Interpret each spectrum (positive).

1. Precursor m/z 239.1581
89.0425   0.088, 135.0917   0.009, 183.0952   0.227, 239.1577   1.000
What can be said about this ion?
The ion is C13H23N2S+. (p = 0.91). Eluted at 4.5 min.
Peaks: 89.0425 C4H9S+ | 135.0917 C8H11N2+ | 183.0952 C9H15N2S+ (loss of C4H8) | 239.1577 C13H23N2S+ precursor

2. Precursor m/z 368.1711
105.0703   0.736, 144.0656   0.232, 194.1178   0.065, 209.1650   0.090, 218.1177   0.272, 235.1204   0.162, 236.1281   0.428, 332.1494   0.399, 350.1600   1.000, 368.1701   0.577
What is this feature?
Likely formula C18H25NO7 ([M+H]+, ion C18H26NO7+). (p = 0.71). Eluted at 4.5 min.
Peaks: 105.0703 C8H9+ | 144.0656 C6H10NO3+ | 194.1178 C11H16NO2+ | 218.1177 C13H16NO2+ | 235.1204 C13H17NO3+• | 236.1281 C13H18NO3+ | 332.1494 C18H22NO5+ (loss of 2 H2O) | 350.1600 C18H24NO6+ (loss of H2O) | 368.1701 C18H26NO7+ precursor

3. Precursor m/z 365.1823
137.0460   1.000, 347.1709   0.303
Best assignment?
Likely formula C17H24N4O5 ([M+H]+, ion C17H25N4O5+). Class: Purine nucleosides. (p = 0.96). Eluted at 4.5 min.
Peaks: 137.0460 C5H5N4O+ | 347.1709 C17H23N4O4+ (loss of H2O)

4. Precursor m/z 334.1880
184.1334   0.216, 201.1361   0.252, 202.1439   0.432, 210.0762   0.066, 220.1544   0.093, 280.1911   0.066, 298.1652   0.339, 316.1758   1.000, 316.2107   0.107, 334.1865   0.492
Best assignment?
No annotation. Eluted at 4.5 min.

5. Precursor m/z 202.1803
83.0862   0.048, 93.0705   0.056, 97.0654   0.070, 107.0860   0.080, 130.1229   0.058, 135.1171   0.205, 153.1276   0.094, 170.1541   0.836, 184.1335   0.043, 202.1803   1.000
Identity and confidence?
Likely formula C11H23NO2 ([M+H]+, ion C11H24NO2+). (p = 0.98). Eluted at 4.6 min.
Peaks: 83.0862 C6H11+ | 93.0705 C7H9+ | 97.0654 C6H9O+ | 107.0860 C8H11+ (loss of C3H13NO2) | 130.1229 C7H16NO+ (loss of C4H8O) | 135.1171 C10H15+ (loss of CH9NO2) | 153.1276 C10H17O+ (loss of CH7NO) | 170.1541 C10H20NO+ (loss of CH4O) | 202.1803 C11H24NO2+ precursor

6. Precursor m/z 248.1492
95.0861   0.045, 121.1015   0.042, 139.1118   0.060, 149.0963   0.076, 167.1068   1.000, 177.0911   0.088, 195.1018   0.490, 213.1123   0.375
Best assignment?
Level 3: related to the [M+NH4]+ ion of 4-Oxododecanedioic acid, O=C(O)CCCCCCCC(=O)CCC(=O)O, with -CH2 (-14.0157 Da). 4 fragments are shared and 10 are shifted. So [M+NH4]+ of C11H18O5. The formula is firmer than the structure. Eluted at 4.3 min.
Peaks: 95.0861 C7H11+ | 121.1015 C9H13+ | 139.1118 C9H15O+ | 149.0963 C10H13O+ (loss of CH9NO4) | 167.1068 C10H15O2+ (loss of CH7NO3) | 177.0911 C11H13O2+ (loss of H9NO3) | 195.1018 C11H15O3+ (loss of 2 H2O + NH3) | 213.1123 C11H17O4+ (loss of H2O + NH3)

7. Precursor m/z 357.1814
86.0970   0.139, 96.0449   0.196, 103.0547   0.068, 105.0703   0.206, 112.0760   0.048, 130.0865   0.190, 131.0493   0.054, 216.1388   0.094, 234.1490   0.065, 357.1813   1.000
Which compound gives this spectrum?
Best formula C20H24N2O4 as [M+H]+; not identified further. Eluted at 4.4 min.
Peaks: 86.0970 C5H12N+ | 96.0449 C5H6NO+ | 103.0547 C8H7+ | 105.0703 C8H9+ | 112.0760 C6H10NO+ | 130.0865 C6H12NO2+ | 131.0493 C9H7O+ | 216.1388 C14H18NO+ | 234.1490 C14H20NO2+ | 357.1813 C20H25N2O4+ precursor

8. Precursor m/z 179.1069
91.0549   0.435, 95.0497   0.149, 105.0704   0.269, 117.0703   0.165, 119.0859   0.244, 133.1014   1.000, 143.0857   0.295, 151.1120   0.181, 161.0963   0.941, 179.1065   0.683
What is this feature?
The ion is C11H15O2+. May be an in-source fragment. (p = 0.99). Eluted at 4.5 min.
Peaks: 91.0549 C7H7+ (loss of C4H8O2) | 95.0497 C6H7O+ (loss of C5H8O) | 105.0704 C8H9+ (loss of C3H6O2) | 117.0703 C9H9+ (loss of C2H6O2) | 119.0859 C9H11+ (loss of C2H4O2) | 133.1014 C10H13+ (loss of CH2O2) | 143.0857 C11H11+ (loss of 2 H2O) | 151.1120 C10H15O+ (loss of CO) | 161.0963 C11H13O+ (loss of H2O) | 179.1065 C11H15O2+ precursor

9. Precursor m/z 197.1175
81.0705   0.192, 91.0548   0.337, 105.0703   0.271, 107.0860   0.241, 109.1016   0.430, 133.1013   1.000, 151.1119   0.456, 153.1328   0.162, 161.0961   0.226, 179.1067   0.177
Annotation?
The ion is C11H17O3+. (p = 1.00). Eluted at 4.5 min.
Peaks: 81.0705 C6H9+ | 91.0548 C7H7+ | 105.0703 C8H9+ (loss of C3H8O3) | 107.0860 C8H11+ (loss of C3H6O3) | 109.1016 C8H13+ (loss of C3H4O3) | 133.1013 C10H13+ (loss of CH2O2 + H2O) | 151.1119 C10H15O+ (loss of CH2O2) | 161.0961 C11H13O+ (loss of 2 H2O) | 179.1067 C11H15O2+ (loss of H2O)

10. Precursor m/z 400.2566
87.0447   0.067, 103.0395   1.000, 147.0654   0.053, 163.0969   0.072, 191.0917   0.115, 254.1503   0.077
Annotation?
Likely formula C17H34O9 ([M+NH4]+, ion C17H38NO9+). (p = 0.95). Eluted at 4.4 min.
Peaks: 87.0447 C4H7O2+ | 103.0395 C4H7O3+ | 147.0654 C6H11O4+ | 163.0969 C7H15O4+ | 191.0917 C8H15O5+

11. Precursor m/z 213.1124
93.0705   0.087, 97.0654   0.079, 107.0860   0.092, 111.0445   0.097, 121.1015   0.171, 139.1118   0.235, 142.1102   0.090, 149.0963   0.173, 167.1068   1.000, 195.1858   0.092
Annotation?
The ion is C11H17O4+. (p = 1.00) May be an in-source fragment of scan 6. Eluted at 4.3 min.
Peaks: 93.0705 C7H9+ | 97.0654 C6H9O+ | 107.0860 C8H11+ | 111.0445 C6H7O2+ | 121.1015 C9H13+ (loss of C2H4O4) | 139.1118 C9H15O+ (loss of C2H2O3) | 149.0963 C10H13O+ (loss of CH2O2 + H2O) | 167.1068 C10H15O2+ (loss of CH2O2)

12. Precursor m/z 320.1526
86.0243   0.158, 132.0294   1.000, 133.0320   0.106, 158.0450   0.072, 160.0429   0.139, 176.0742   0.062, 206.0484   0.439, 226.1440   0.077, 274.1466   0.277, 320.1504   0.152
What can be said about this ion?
Likely formula C14H25NO5S ([M+H]+, ion C14H26NO5S+). Class: Carboxylic acids and derivatives. (p = 0.93). Eluted at 4.6 min.
Peaks: 86.0243 C3H4NO2+ | 132.0294 C4H6NO4+ | 158.0450 C6H8NO4+ | 160.0429 C6H10NO2S+ | 176.0742 C7H14NO2S+ | 206.0484 C7H12NO4S+ | 226.1440 C12H20NO3+ (loss of C2H6O2S) | 274.1466 C13H24NO3S+ (loss of CH2O2) | 320.1504 C14H26NO5S+ precursor
Structure candidates for C14H25NO5S [M+H]+, most likely first: 0.17 CCCCCC(=O)CC(NC(CCSC)C(=O)O)C(=O)O (in silico) | 0.83 none of these

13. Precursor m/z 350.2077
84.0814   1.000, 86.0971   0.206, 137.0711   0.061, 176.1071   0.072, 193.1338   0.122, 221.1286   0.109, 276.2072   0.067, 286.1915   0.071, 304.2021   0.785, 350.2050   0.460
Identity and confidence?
Tentative composition C18H28N3O4+. (p = 0.77). Eluted at 4.5 min.
Peaks: 84.0814 C5H10N+ | 86.0971 C5H12N+ | 137.0711 C7H9N2O+ | 176.1071 C11H14NO+ | 193.1338 C11H17N2O+ | 221.1286 C12H17N2O2+ | 276.2072 C16H26N3O+ (loss of C2H2O3) | 286.1915 C17H24N3O+ (loss of CH2O2 + H2O) | 304.2021 C17H26N3O2+ (loss of CH2O2) | 350.2050 C18H28N3O4+ precursor

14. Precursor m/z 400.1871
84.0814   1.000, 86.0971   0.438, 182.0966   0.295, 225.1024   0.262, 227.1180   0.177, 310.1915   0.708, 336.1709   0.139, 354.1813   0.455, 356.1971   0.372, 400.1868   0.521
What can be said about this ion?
Tentative composition C21H26N3O5+. (p = 0.78). Eluted at 4.6 min.
Peaks: 84.0814 C5H10N+ | 86.0971 C5H12N+ | 182.0966 C13H12N+ | 225.1024 C14H13N2O+ | 227.1180 C14H15N2O+ | 310.1915 C19H24N3O+ (loss of C2H2O4) | 336.1709 C20H22N3O2+ (loss of CH2O2 + H2O) | 354.1813 C20H24N3O3+ (loss of CH2O2) | 356.1971 C20H26N3O3+ (loss of CO2) | 400.1868 C21H26N3O5+ precursor

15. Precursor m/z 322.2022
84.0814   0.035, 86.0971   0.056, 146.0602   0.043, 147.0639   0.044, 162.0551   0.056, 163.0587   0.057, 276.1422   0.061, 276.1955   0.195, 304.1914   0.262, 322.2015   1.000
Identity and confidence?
The ion is C18H28NO4+. (p = 0.94). Eluted at 4.5 min.
Peaks: 84.0814 C5H10N+ | 86.0971 C5H12N+ | 146.0602 C9H8NO+ | 162.0551 C9H8NO2+ | 276.1955 C17H26NO2+ (loss of CH2O2) | 304.1914 C18H26NO3+ (loss of H2O) | 322.2015 C18H28NO4+ precursor

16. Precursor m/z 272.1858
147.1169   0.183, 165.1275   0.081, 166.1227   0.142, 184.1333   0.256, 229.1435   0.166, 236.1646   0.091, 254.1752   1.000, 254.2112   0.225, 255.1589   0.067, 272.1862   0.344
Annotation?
The ion is C14H26NO4+. (p = 0.97). Eluted at 4.6 min.
Peaks: 147.1169 C11H15+ | 165.1275 C11H17O+ | 166.1227 C10H16NO+ | 184.1333 C10H18NO2+ (loss of C4H8O2) | 229.1435 C12H21O4+ (loss of C2H5N) | 236.1646 C14H22NO2+ (loss of 2 H2O) | 254.1752 C14H24NO3+ (loss of H2O) | 255.1589 C14H23O4+ (loss of NH3) | 272.1862 C14H26NO4+ precursor

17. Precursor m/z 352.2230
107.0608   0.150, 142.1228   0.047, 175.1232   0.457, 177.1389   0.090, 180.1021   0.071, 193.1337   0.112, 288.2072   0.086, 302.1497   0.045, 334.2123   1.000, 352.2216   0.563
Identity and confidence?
Unassigned. Eluted at 4.4 min.

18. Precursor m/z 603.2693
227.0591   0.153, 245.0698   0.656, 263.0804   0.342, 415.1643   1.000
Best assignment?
Unknown. Eluted at 4.6 min.

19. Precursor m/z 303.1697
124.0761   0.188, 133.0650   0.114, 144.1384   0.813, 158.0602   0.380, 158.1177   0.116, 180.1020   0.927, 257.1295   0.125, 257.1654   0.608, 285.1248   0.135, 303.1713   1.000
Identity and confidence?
The ion is C17H23N2O3+. (p = 0.99). Eluted at 4.5 min.
Peaks: 124.0761 C7H10NO+ | 133.0650 C9H9O+ | 144.1384 C8H18NO+ | 158.0602 C10H8NO+ | 158.1177 C8H16NO2+ | 180.1020 C10H14NO2+ | 257.1295 C15H17N2O2+ (loss of C2H6O) | 257.1654 C16H21N2O+ (loss of CH2O2) | 303.1713 C17H23N2O3+ precursor

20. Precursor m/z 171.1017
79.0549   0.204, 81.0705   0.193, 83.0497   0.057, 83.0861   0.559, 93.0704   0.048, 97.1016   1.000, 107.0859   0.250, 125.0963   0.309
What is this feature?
The ion is C9H15O3+. (p = 1.00). Eluted at 4.6 min.
Peaks: 79.0549 C6H7+ (loss of C3H8O3) | 81.0705 C6H9+ (loss of C3H6O3) | 83.0497 C5H7O+ (loss of C4H8O2) | 83.0861 C6H11+ (loss of C3H4O3) | 93.0704 C7H9+ (loss of C2H6O3) | 97.1016 C7H13+ (loss of C2H2O3) | 107.0859 C8H11+ (loss of CH2O2 + H2O) | 125.0963 C8H13O+ (loss of CH2O2)

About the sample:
Organism or sample type: Mus musculus
Instrument: Q Exactive
Study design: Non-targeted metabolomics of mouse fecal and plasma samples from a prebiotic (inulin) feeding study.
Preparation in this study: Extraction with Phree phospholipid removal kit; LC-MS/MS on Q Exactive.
Material: feces
Extract: Phree phospholipid removal kit
Treatment: inulin prebiotic
Dataset: Plasma and Fecal Samples
Keywords: metabolomics, plasma
